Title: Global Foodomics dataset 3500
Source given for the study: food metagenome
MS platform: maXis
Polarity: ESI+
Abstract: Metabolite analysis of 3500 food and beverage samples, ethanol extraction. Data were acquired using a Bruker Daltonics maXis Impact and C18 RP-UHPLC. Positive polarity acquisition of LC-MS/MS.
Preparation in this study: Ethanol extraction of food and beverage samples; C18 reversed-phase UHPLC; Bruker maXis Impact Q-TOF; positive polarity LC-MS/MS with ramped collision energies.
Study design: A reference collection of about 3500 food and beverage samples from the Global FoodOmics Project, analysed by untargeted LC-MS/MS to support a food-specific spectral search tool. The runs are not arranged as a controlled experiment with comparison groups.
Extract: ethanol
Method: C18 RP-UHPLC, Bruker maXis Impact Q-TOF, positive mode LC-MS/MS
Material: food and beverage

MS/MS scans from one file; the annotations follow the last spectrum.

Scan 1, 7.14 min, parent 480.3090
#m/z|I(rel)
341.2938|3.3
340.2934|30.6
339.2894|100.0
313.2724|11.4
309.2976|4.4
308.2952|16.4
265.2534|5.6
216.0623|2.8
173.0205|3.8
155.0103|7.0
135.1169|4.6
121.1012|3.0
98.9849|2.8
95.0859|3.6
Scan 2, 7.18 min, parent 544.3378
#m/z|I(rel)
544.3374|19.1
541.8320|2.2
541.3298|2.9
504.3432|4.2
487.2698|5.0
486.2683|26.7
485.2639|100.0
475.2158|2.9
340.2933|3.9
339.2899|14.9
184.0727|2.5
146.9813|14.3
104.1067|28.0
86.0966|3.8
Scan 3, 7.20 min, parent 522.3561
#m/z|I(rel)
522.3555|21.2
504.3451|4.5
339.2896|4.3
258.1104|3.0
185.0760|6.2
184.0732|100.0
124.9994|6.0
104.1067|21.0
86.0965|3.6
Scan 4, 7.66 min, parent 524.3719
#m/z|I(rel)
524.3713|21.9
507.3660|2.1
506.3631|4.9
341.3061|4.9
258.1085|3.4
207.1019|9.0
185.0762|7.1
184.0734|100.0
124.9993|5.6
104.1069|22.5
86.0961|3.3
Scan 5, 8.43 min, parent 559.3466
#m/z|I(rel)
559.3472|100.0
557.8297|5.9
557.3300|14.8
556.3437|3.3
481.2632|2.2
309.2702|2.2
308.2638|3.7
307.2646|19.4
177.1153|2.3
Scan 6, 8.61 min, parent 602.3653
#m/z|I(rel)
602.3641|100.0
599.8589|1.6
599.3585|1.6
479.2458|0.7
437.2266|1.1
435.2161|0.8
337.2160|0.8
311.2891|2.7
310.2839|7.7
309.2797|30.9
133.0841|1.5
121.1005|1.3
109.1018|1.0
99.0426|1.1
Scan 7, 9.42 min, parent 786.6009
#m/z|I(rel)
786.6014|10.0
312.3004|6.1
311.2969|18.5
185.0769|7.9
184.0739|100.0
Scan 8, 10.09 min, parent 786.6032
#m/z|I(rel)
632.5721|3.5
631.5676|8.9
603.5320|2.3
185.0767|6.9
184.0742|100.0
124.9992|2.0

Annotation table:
1 (480.3090): lysophosphatidylethanolamine; LPE 18:1; C23H46NO7P; [M+H]+.
Peaks:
  135.1169 = C10H15+
  155.0103 = C3H8O5P+
  308.2952 = C20H38NO+
  313.2724 = C19H37O3+
  339.2894 = C21H39O3+
2 (544.3378): C26H52NNaO7P+; most likely C26H52NO7P as [M+Na]+. No structure assigned. Likely class: Glycerophospholipids.
Peaks:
  104.1067 = C5H14NO+
  146.9813 = C2H5NaO4P+
  339.2899 = C21H39O3+
  485.2639 = C23H43NaO7P+
3 (522.3561): [M+H]+ of LPC 18:1, C26H52NO7P (rule-based lipid annotation). Double-bond position and branching are not determined.
Peaks:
  104.1067 = C5H14NO+
  124.9994 = C2H6O4P+
  184.0732 = C5H15NO4P+
  339.2896 = C21H39O3+
  504.3451 = C26H51NO6P+
  522.3555 = precursor
4 (524.3719): LPC 18:0, C26H54NO7P, [M+H]+; lysophosphatidylcholine by its class-specific fragments.
Peaks:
  104.1069 = C5H14NO+
  124.9993 = C2H6O4P+
  184.0734 = C5H15NO4P+
  207.1019 = C12H15O3+
  524.3713 = precursor
5 (559.3466): Unassigned.
6 (602.3653): No annotation.
7 (786.6009): [M+H]+ of PC 36:2, C44H84NO8P (rule-based lipid annotation).
Peaks:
  184.0739 = C5H15NO4P+
  786.6014 = precursor
8 (786.6032): [M+H]+ of PC 36:2, C44H84NO8P (rule-based lipid annotation). Only the total of carbons and double bonds is known.
